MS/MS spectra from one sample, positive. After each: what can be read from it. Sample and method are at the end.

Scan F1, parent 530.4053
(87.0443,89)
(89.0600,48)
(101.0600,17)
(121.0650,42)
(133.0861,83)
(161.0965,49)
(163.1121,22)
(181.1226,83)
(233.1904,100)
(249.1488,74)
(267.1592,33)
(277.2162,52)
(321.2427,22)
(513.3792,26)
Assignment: Likely formula C29H52O7 ([M+NH4]+, ion C29H56NO7+). Retention time: 654 s.
Fragment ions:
- 87.0443 = C4H7O2+
- 101.0600 = C5H9O2+
- 121.0650 = C8H9O+
- 161.0965 = C11H13O+
- 163.1121 = C11H15O+
- 181.1226 = C11H17O2+
- 233.1904 = C16H25O+
- 249.1488 = C15H21O3+
- 267.1592 = C15H23O4+
- 277.2162 = C18H29O2+
- 513.3792 = C29H53O7+ (NH3 lost)

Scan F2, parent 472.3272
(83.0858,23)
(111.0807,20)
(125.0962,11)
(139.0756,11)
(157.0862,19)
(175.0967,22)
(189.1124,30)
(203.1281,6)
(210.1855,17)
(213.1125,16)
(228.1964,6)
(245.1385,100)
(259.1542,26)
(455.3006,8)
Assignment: Ion formula probably C25H46NO7+. Retention time: 613 s.
Fragment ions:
- 83.0858 = C6H11+
- 111.0807 = C7H11O+
- 125.0962 = C8H13O+
- 139.0756 = C8H11O2+
- 157.0862 = C8H13O3+
- 175.0967 = C8H15O4+
- 189.1124 = C9H17O4+
- 203.1281 = C10H19O4+
- 210.1855 = C13H24NO+
- 213.1125 = C11H17O4+
- 228.1964 = C13H26NO2+
- 245.1385 = C12H21O5+
- 259.1542 = C13H23O5+
- 455.3006 = C25H43O7+ (NH3 lost)

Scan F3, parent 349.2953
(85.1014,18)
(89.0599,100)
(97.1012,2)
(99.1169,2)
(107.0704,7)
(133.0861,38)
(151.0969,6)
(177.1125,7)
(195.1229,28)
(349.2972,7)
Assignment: Ion formula C19H41O5+; adduct and structure open. Class: Organooxygen compounds. Retention time: 639 s.
Fragment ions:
- 85.1014 = C6H13+
- 107.0704 = C4H11O3+
- 151.0969 = C6H15O4+
- 195.1229 = C8H19O5+
- 349.2972 = precursor

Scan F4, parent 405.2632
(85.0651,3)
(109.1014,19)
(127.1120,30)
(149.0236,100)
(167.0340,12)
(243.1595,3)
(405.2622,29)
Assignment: Likely formula C24H36O5 ([M+H]+, ion C24H37O5+). Class: Benzene and substituted derivatives. Retention time: 627 s.
Fragment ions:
- 109.1014 = C8H13+
- 127.1120 = C8H15O+
- 149.0236 = C8H5O3+
- 167.0340 = C8H7O4+
- 405.2622 = precursor
Structure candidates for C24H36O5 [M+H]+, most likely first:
- 2-O-octanoyl 1-O-octyl benzene-1,2-dicarboxylate, CCCCCCCCOC(=O)c1ccccc1C(=O)OC(=O)CCCCCCC, p=7%
- CCCCC(CC)COC(=O)c1ccccc1C(=O)OCC(CC)CCC(C)=O (in silico), p=5%
- CCCCCCCCOC(=O)c1ccccc1C(=O)OCCCCCCCC=O (in silico), p=3%
- not listed, p=85%

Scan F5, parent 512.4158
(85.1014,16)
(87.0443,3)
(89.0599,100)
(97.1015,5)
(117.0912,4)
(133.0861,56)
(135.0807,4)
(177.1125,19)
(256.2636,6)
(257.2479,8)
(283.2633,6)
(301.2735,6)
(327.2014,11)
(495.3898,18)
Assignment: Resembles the [M+NH4]+ spectrum of Polidocanol (CCCCCCCCCCCCOCCOCCOCCOCCOCCOCCOCCOCCOCCO, m/z 600.4681); the precursor differs by -C4H8O2. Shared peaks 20, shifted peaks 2. So [M+NH4]+ of C26H54O8. Treat the relationship as a lead only. Retention time: 652 s.
Fragment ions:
- 85.1014 = C6H13+
- 87.0443 = C4H7O2+
- 89.0599 = C4H9O2+
- 97.1015 = C7H13+
- 117.0912 = C6H13O2+
- 133.0861 = C6H13O3+
- 177.1125 = C8H17O4+
- 257.2479 = C16H33O2+
- 327.2014 = C14H31O8+
- 495.3898 = C26H55O8+ (NH3 lost)

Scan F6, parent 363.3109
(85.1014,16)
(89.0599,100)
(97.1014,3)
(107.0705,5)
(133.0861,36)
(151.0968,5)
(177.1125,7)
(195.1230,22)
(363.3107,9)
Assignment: Ion formula C20H43O5+; adduct and structure open. Class: Organooxygen compounds. Retention time: 654 s.
Fragment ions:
- 85.1014 = C6H13+
- 107.0705 = C4H11O3+
- 151.0968 = C6H15O4+
- 195.1230 = C8H19O5+
- 363.3107 = precursor

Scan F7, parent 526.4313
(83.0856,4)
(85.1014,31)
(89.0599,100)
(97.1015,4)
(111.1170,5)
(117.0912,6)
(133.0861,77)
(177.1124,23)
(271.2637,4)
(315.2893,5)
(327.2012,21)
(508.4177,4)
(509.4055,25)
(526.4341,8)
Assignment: Likely formula C27H56O8 ([M+NH4]+, ion C27H60NO8+). Class: Organooxygen compounds. Retention time: 649 s.
Fragment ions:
- 83.0856 = C6H11+
- 85.1014 = C6H13+
- 97.1015 = C7H13+
- 111.1170 = C8H15+
- 117.0912 = C6H13O2+
- 271.2637 = C17H35O2+
- 327.2012 = C14H31O8+
- 509.4055 = C27H57O8+ (NH3 lost)
- 526.4341 = precursor
Structure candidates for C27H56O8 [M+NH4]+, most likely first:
- CCCCCCCCCCCCCOCCOCCOCCOCCOCCOCCOCCO, p=19%
- CCCCCCCCCCCC(C)OCCOCCOCCOCCOCCOCCOCCO (in silico), p=10%
- not listed, p=71%

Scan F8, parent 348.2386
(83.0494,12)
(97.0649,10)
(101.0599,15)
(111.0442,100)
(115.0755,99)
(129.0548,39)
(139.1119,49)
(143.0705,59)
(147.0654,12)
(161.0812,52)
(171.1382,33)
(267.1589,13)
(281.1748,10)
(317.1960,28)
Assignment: Likely formula C17H30O6 ([M+NH4]+, ion C17H34NO6+). Class: Fatty Acyls. Retention time: 612 s.
Fragment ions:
- 83.0494 = C5H7O+
- 97.0649 = C6H9O+
- 101.0599 = C5H9O2+
- 111.0442 = C6H7O2+
- 115.0755 = C6H11O2+
- 129.0548 = C6H9O3+
- 139.1119 = C9H15O+
- 143.0705 = C7H11O3+
- 147.0654 = C6H11O4+
- 161.0812 = C7H13O4+
- 171.1382 = C10H19O2+
- 267.1589 = C15H23O4+ (C2H11NO2 lost)
- 281.1748 = C16H25O4+ (CH9NO2 lost)
- 317.1960 = C16H29O6+ (CH5N lost)

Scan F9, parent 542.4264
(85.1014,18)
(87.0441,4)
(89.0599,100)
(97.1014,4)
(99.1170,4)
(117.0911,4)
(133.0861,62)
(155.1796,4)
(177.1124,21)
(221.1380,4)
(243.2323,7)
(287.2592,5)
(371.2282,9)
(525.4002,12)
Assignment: Level 3: related to the [M+NH4]+ ion of Polidocanol, CCCCCCCCCCCCOCCOCCOCCOCCOCCOCCOCCOCCOCCO, with -C3H6O (-58.0419 Da). (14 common, 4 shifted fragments) That gives C27H56O9 ([M+NH4]+). The scaffold is a hypothesis. Retention time: 634 s.
Fragment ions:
- 85.1014 = C6H13+
- 87.0441 = C4H7O2+
- 89.0599 = C4H9O2+
- 97.1014 = C7H13+
- 99.1170 = C7H15+
- 117.0911 = C6H13O2+
- 133.0861 = C6H13O3+
- 155.1796 = C11H23+
- 177.1124 = C8H17O4+
- 221.1380 = C10H21O5+
- 243.2323 = C15H31O2+
- 371.2282 = C16H35O9+
- 525.4002 = C27H57O9+ (NH3 lost)

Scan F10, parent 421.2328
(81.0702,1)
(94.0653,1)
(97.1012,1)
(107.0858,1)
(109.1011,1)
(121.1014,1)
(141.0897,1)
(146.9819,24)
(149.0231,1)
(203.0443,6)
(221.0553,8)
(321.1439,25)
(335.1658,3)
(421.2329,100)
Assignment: Likely formula C18H39O7P ([M+Na]+, ion C18H39NaO7P+). Class: Organic phosphoric acids and derivatives. Retention time: 626 s.
Fragment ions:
- 141.0897 = C6H14NaO2+
- 146.9819 = C2H5NaO4P+
- 203.0443 = C6H13NaO4P+
- 221.0553 = C6H15NaO5P+
- 321.1439 = C12H27NaO6P+
- 421.2329 = precursor
Structure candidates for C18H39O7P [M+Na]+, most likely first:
- Tri(butoxyethyl)phosphate, CCCCOCCOP(=O)(OCCOCCCC)OCCOCCCC, p=17%
- not listed, p=83%

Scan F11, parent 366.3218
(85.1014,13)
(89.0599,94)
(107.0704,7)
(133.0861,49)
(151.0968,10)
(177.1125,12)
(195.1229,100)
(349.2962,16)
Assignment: Likely formula C19H40O5 ([M+NH4]+, ion C19H44NO5+). Class: Organooxygen compounds. Retention time: 637 s.
Fragment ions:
- 85.1014 = C6H13+
- 107.0704 = C4H11O3+
- 151.0968 = C6H15O4+
- 195.1229 = C8H19O5+
- 349.2962 = C19H41O5+ (NH3 lost)
Structure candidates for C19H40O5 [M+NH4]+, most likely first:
- 2-[2-[2-(2-undecoxyethoxy)ethoxy]ethoxy]ethanol, CCCCCCCCCCCOCCOCCOCCOCCO, p=49%
- not listed, p=51%

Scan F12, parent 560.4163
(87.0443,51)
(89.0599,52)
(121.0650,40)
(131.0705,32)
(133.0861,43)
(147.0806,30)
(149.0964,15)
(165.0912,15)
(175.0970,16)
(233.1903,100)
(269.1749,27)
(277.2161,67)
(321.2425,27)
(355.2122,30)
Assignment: Ion formula C30H58NO8+; adduct and structure open. Retention time: 642 s.
Fragment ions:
- 87.0443 = C4H7O2+
- 121.0650 = C8H9O+
- 131.0705 = C6H11O3+
- 147.0806 = C10H11O+
- 149.0964 = C10H13O+
- 165.0912 = C10H13O2+
- 175.0970 = C8H15O4+
- 233.1903 = C16H25O+
- 269.1749 = C15H25O4+
- 277.2161 = C18H29O2+

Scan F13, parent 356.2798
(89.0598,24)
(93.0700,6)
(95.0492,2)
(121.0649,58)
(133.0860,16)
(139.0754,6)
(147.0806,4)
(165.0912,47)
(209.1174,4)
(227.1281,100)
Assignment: Ion formula C20H38NO4+; adduct and structure open. Class: Benzene and substituted derivatives. Retention time: 625 s.
Fragment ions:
- 93.0700 = C7H9+
- 121.0649 = C8H9O+
- 139.0754 = C8H11O2+
- 165.0912 = C10H13O2+
- 227.1281 = C12H19O4+

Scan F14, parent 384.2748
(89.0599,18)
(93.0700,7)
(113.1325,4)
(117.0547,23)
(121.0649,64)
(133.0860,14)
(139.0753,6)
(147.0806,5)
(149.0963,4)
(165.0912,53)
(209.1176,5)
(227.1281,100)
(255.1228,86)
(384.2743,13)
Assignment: Ion formula C21H38NO5+; adduct and structure open. Retention time: 646 s.
Fragment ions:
- 93.0700 = C7H9+
- 113.1325 = C8H17+
- 117.0547 = C5H9O3+
- 121.0649 = C8H9O+
- 139.0753 = C8H11O2+
- 147.0806 = C10H11O+
- 165.0912 = C10H13O2+
- 209.1176 = C12H17O3+
- 227.1281 = C12H19O4+
- 255.1228 = C13H19O5+
- 384.2743 = precursor

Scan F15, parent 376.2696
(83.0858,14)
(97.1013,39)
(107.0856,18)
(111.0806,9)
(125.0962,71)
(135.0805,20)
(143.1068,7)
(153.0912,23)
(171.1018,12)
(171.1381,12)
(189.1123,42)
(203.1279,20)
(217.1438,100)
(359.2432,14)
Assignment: Likely formula C19H34O6 ([M+NH4]+, ion C19H38NO6+). Retention time: 608 s.
Fragment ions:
- 83.0858 = C6H11+
- 97.1013 = C7H13+
- 107.0856 = C8H11+
- 111.0806 = C7H11O+
- 125.0962 = C8H13O+
- 135.0805 = C9H11O+
- 143.1068 = C8H15O2+
- 153.0912 = C9H13O2+
- 171.1018 = C9H15O3+
- 171.1381 = C10H19O2+
- 189.1123 = C9H17O4+
- 203.1279 = C10H19O4+
- 217.1438 = C11H21O4+
- 359.2432 = C19H35O6+ (NH3 lost)
Structure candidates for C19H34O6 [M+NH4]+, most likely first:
- CCOC(=O)CCCCCCCC(=O)OCCCCCCCC(=O)O (in silico), p=17%
- CCOC(=O)CCCCCCCOC(=O)CCCCCCCC(=O)O (in silico), p=3%
- not listed, p=80%

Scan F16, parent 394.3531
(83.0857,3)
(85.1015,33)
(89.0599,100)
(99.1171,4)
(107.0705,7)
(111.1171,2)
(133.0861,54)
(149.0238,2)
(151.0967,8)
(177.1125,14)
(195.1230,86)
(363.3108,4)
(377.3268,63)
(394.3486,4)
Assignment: Likely formula C21H44O5 ([M+NH4]+, ion C21H48NO5+). Class: Organooxygen compounds. Retention time: 654 s.
Fragment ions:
- 85.1015 = C6H13+
- 107.0705 = C4H11O3+
- 151.0967 = C6H15O4+
- 195.1230 = C8H19O5+
- 377.3268 = C21H45O5+ (NH3 lost)
Structure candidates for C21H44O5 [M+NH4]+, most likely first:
- 2-[2-[2-(2-tridecoxyethoxy)ethoxy]ethoxy]ethanol, CCCCCCCCCCCCCOCCOCCOCCOCCO, p=13%
- 2-[2-[2-(2-tridecan-7-yloxyethoxy)ethoxy]ethoxy]ethanol, CCCCCCC(CCCCCC)OCCOCCOCCOCCO, p=6%
- CCCCCCCCCCCC(C)OCCOCCOCCOCCO (in silico), p=4%
- not listed, p=77%

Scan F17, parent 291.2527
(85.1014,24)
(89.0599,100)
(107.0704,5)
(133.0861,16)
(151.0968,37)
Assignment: Likely formula C16H34O4 ([M+H]+, ion C16H35O4+). Class: Organooxygen compounds. Retention time: 620 s.
Fragment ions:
- 85.1014 = C6H13+
- 107.0704 = C4H11O3+
- 151.0968 = C6H15O4+
Structure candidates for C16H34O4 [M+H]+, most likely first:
- 2-[2-(2-decoxyethoxy)ethoxy]ethanol, CCCCCCCCCCOCCOCCOCCO, p=30%
- 2-[2-[2-(8-methylnonoxy)ethoxy]ethoxy]ethanol, CC(C)CCCCCCCOCCOCCOCCO, p=16%
- 2-[2-[2-(7-methylnonoxy)ethoxy]ethoxy]ethanol, CCC(C)CCCCCCOCCOCCOCCO, p=6%
- 2-[2-[2-(3-methylnonoxy)ethoxy]ethoxy]ethanol, CCCCCCC(C)CCOCCOCCOCCO, p=6%
- not listed, p=42%

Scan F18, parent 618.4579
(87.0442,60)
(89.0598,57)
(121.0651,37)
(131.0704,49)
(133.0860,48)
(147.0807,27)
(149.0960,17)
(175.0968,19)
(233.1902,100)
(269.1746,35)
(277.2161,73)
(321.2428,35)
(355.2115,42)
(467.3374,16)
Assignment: Likely formula C33H60O9 ([M+NH4]+, ion C33H64NO9+). Retention time: 650 s.
Fragment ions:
- 87.0442 = C4H7O2+
- 121.0651 = C8H9O+
- 131.0704 = C6H11O3+
- 147.0807 = C10H11O+
- 149.0960 = C10H13O+
- 175.0968 = C8H15O4+
- 233.1902 = C16H25O+
- 269.1746 = C15H25O4+
- 277.2161 = C18H29O2+
- 321.2428 = C20H33O3+

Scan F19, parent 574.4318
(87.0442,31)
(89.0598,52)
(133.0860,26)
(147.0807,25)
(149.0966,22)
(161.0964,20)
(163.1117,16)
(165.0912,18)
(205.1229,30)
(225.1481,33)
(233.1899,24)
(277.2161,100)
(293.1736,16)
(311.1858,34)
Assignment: Likely formula C31H56O8 ([M+NH4]+, ion C31H60NO8+). Retention time: 653 s.
Fragment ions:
- 87.0442 = C4H7O2+
- 147.0807 = C10H11O+
- 149.0966 = C10H13O+
- 161.0964 = C11H13O+
- 163.1117 = C11H15O+
- 165.0912 = C10H13O2+
- 205.1229 = C13H17O2+
- 225.1481 = C13H21O3+
- 233.1899 = C16H25O+
- 277.2161 = C18H29O2+
- 311.1858 = C17H27O5+

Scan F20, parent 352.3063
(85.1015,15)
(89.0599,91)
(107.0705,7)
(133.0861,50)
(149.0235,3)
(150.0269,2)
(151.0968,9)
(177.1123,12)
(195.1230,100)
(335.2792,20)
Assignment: Likely formula C18H38O5 ([M+NH4]+, ion C18H42NO5+). Class: Organooxygen compounds. Retention time: 619 s.
Fragment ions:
- 85.1015 = C6H13+
- 107.0705 = C4H11O3+
- 151.0968 = C6H15O4+
- 195.1230 = C8H19O5+
- 335.2792 = C18H39O5+ (NH3 lost)
Structure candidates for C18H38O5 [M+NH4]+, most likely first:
- 2-[2-[2-(2-decoxyethoxy)ethoxy]ethoxy]ethanol, CCCCCCCCCCOCCOCCOCCOCCO, p=37%
- 2-[2-[2-[2-(8-methylnonoxy)ethoxy]ethoxy]ethoxy]ethanol, CC(C)CCCCCCCOCCOCCOCCOCCO, p=5%
- not listed, p=58%

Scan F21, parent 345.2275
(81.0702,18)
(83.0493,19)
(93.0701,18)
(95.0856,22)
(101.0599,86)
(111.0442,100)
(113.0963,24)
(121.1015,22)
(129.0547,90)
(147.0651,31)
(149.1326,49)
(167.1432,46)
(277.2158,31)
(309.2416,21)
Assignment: Likely formula C18H32O6 ([M+H]+, ion C18H33O6+). Retention time: 605 s.
Fragment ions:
- 81.0702 = C6H9+
- 83.0493 = C5H7O+
- 93.0701 = C7H9+
- 95.0856 = C7H11+
- 101.0599 = C5H9O2+
- 111.0442 = C6H7O2+
- 113.0963 = C7H13O+
- 121.1015 = C9H13+
- 129.0547 = C6H9O3+
- 147.0651 = C6H11O4+
- 149.1326 = C11H17+
- 167.1432 = C11H19O+
Structure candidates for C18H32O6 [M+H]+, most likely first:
- O=C(O)CCCCCCCCCCCOC(=O)CCCCC(=O)O (in silico), p=12%
- not listed, p=88%

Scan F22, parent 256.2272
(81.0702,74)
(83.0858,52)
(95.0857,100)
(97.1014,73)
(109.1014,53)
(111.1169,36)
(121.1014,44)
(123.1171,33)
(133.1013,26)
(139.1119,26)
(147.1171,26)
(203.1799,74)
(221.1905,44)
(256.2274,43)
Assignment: Ion formula C15H30NO2+; adduct and structure open. Retention time: 610 s.
Fragment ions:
- 81.0702 = C6H9+
- 83.0858 = C6H11+
- 95.0857 = C7H11+
- 97.1014 = C7H13+
- 109.1014 = C8H13+
- 111.1169 = C8H15+
- 121.1014 = C9H13+
- 123.1171 = C9H15+
- 133.1013 = C10H13+
- 139.1119 = C9H15O+
- 203.1799 = C15H23+ (2 H2O + NH3 lost)
- 221.1905 = C15H25O+ (H2O + NH3 lost)
- 256.2274 = precursor

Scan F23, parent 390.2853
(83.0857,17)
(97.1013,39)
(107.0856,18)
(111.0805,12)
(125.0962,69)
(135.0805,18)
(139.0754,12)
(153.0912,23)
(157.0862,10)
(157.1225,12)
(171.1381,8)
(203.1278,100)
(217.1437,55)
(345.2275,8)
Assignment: Likely formula C20H36O6 ([M+NH4]+, ion C20H40NO6+). Class: Fatty Acyls. Retention time: 643 s.
Fragment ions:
- 83.0857 = C6H11+
- 97.1013 = C7H13+
- 107.0856 = C8H11+
- 111.0805 = C7H11O+
- 125.0962 = C8H13O+
- 135.0805 = C9H11O+
- 139.0754 = C8H11O2+
- 153.0912 = C9H13O2+
- 157.0862 = C8H13O3+
- 157.1225 = C9H17O2+
- 171.1381 = C10H19O2+
- 203.1278 = C10H19O4+
- 217.1437 = C11H21O4+
- 345.2275 = C18H33O6+ (C2H7N lost)

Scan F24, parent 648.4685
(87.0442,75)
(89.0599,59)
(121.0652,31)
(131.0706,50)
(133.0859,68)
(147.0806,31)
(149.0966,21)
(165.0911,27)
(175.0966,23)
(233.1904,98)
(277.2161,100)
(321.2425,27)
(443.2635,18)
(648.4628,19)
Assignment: Likely formula C34H62O10 ([M+NH4]+, ion C34H66NO10+). Retention time: 640 s.
Fragment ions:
- 87.0442 = C4H7O2+
- 121.0652 = C8H9O+
- 131.0706 = C6H11O3+
- 147.0806 = C10H11O+
- 149.0966 = C10H13O+
- 165.0911 = C10H13O2+
- 175.0966 = C8H15O4+
- 233.1904 = C16H25O+
- 277.2161 = C18H29O2+
- 321.2425 = C20H33O3+
- 648.4628 = precursor

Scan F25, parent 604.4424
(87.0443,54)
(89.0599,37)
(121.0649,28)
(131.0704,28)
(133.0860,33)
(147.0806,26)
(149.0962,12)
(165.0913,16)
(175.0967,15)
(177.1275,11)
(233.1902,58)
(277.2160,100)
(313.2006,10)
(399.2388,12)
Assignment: Likely formula C32H58O9 ([M+NH4]+, ion C32H62NO9+). Retention time: 640 s.
Fragment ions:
- 87.0443 = C4H7O2+
- 121.0649 = C8H9O+
- 131.0704 = C6H11O3+
- 147.0806 = C10H11O+
- 149.0962 = C10H13O+
- 165.0913 = C10H13O2+
- 175.0967 = C8H15O4+
- 177.1275 = C12H17O+
- 233.1902 = C16H25O+
- 277.2160 = C18H29O2+
- 313.2006 = C17H29O5+

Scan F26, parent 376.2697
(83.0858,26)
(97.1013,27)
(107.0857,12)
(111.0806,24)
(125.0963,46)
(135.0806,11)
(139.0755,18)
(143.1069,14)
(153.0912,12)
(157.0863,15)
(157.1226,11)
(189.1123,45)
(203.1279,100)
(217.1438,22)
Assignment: Likely formula C19H34O6 ([M+NH4]+, ion C19H38NO6+). Retention time: 633 s.
Fragment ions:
- 83.0858 = C6H11+
- 97.1013 = C7H13+
- 107.0857 = C8H11+
- 111.0806 = C7H11O+
- 125.0963 = C8H13O+
- 135.0806 = C9H11O+
- 139.0755 = C8H11O2+
- 143.1069 = C8H15O2+
- 153.0912 = C9H13O2+
- 157.0863 = C8H13O3+
- 157.1226 = C9H17O2+
- 189.1123 = C9H17O4+
- 203.1279 = C10H19O4+
- 217.1438 = C11H21O4+

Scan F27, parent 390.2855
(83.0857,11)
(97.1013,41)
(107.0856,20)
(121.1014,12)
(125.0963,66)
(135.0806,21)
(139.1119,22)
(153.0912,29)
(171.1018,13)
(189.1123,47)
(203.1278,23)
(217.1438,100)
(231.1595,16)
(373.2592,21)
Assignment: Likely formula C20H36O6 ([M+NH4]+, ion C20H40NO6+). Class: Fatty Acyls. Retention time: 621 s.
Fragment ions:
- 83.0857 = C6H11+
- 97.1013 = C7H13+
- 107.0856 = C8H11+
- 121.1014 = C9H13+
- 125.0963 = C8H13O+
- 135.0806 = C9H11O+
- 139.1119 = C9H15O+
- 153.0912 = C9H13O2+
- 171.1018 = C9H15O3+
- 189.1123 = C9H17O4+
- 203.1278 = C10H19O4+
- 217.1438 = C11H21O4+
- 231.1595 = C12H23O4+
- 373.2592 = C20H37O6+ (NH3 lost)

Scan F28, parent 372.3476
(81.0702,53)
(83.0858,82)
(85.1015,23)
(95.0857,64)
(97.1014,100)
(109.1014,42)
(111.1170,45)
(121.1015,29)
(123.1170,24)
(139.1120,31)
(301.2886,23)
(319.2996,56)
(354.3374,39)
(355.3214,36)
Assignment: Ion formula C22H46NO3+; adduct and structure open. Retention time: 630 s.
Fragment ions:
- 81.0702 = C6H9+
- 83.0858 = C6H11+
- 85.1015 = C6H13+
- 95.0857 = C7H11+
- 97.1014 = C7H13+
- 109.1014 = C8H13+
- 111.1170 = C8H15+
- 121.1015 = C9H13+
- 123.1170 = C9H15+
- 139.1120 = C9H15O+
- 301.2886 = C22H37+ (H9NO3 lost)
- 319.2996 = C22H39O+ (2 H2O + NH3 lost)
- 354.3374 = C22H44NO2+ (H2O lost)
- 355.3214 = C22H43O3+ (NH3 lost)

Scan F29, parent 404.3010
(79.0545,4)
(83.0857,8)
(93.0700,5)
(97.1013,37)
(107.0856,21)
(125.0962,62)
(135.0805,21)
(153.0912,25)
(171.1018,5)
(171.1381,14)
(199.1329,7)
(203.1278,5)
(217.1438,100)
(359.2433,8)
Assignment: Likely formula C21H38O6 ([M+NH4]+, ion C21H42NO6+). Class: Fatty Acyls. Retention time: 651 s.
Fragment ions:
- 83.0857 = C6H11+
- 93.0700 = C7H9+
- 97.1013 = C7H13+
- 107.0856 = C8H11+
- 125.0962 = C8H13O+
- 135.0805 = C9H11O+
- 153.0912 = C9H13O2+
- 171.1018 = C9H15O3+
- 171.1381 = C10H19O2+
- 199.1329 = C11H19O3+
- 203.1278 = C10H19O4+
- 217.1438 = C11H21O4+
- 359.2433 = C19H35O6+ (C2H7N lost)
Structure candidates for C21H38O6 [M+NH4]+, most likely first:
- CCOC(=O)CCCCCCCOC(=O)CCCCCCCC(=O)OCC (in silico), p=12%
- CCOC(=O)CCCCCCCC(=O)OCCCCCCCCCC(=O)O (in silico), p=7%
- not listed, p=81%

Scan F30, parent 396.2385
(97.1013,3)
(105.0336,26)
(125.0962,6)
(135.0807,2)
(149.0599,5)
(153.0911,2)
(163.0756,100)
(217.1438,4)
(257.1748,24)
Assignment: Ion formula probably C21H34NO6+. Retention time: 638 s.
Fragment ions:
- 105.0336 = C7H5O+
- 125.0962 = C8H13O+
- 149.0599 = C9H9O2+
- 163.0756 = C10H11O2+
- 217.1438 = C11H21O4+
- 257.1748 = C14H25O4+

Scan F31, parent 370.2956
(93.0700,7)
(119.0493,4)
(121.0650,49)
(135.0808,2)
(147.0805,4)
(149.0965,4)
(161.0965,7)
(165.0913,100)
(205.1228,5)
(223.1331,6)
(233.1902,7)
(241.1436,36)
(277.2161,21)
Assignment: Likely formula C21H36O4 ([M+NH4]+, ion C21H40NO4+). Class: Benzene and substituted derivatives. Retention time: 636 s.
Fragment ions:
- 93.0700 = C7H9+
- 121.0650 = C8H9O+
- 147.0805 = C10H11O+
- 149.0965 = C10H13O+
- 161.0965 = C11H13O+
- 165.0913 = C10H13O2+
- 241.1436 = C13H21O4+
- 277.2161 = C18H29O2+ (C3H11NO2 lost)

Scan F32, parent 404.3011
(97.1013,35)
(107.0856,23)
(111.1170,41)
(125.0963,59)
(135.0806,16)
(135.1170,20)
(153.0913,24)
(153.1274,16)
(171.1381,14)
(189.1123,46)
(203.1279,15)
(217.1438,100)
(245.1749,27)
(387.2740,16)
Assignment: Likely formula C21H38O6 ([M+NH4]+, ion C21H42NO6+). Class: Fatty Acyls. Retention time: 631 s.
Fragment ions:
- 97.1013 = C7H13+
- 107.0856 = C8H11+
- 111.1170 = C8H15+
- 125.0963 = C8H13O+
- 135.0806 = C9H11O+
- 135.1170 = C10H15+
- 153.0913 = C9H13O2+
- 153.1274 = C10H17O+
- 171.1381 = C10H19O2+
- 189.1123 = C9H17O4+
- 203.1279 = C10H19O4+
- 217.1438 = C11H21O4+
- 245.1749 = C13H25O4+
- 387.2740 = C21H39O6+ (NH3 lost)
Structure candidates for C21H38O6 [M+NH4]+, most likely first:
- CCOC(=O)CCCCCCCOC(=O)CCCCCCCC(=O)OCC (in silico), p=12%
- CCOC(=O)CCCCCCCC(=O)OCCCCCCCCCC(=O)O (in silico), p=7%
- not listed, p=81%

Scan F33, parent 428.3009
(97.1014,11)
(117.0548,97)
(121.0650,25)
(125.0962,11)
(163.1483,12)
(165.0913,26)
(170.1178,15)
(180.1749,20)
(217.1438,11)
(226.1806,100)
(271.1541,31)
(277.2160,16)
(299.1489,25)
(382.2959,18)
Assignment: Ion formula C23H42NO6+; adduct and structure open. Retention time: 646 s.
Fragment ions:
- 97.1014 = C7H13+
- 117.0548 = C5H9O3+
- 121.0650 = C8H9O+
- 125.0962 = C8H13O+
- 163.1483 = C12H19+
- 165.0913 = C10H13O2+
- 170.1178 = C9H16NO2+
- 180.1749 = C12H22N+
- 217.1438 = C11H21O4+
- 226.1806 = C13H24NO2+
- 271.1541 = C14H23O5+
- 277.2160 = C18H29O2+
- 299.1489 = C15H23O6+
- 382.2959 = C22H40NO4+ (CH2O2 lost)

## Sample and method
MS platform: Q-Exactive
Run type: blank
Method: Q-Exactive LC-MS/MS
Study: DOM Scripps Pier - 02162016
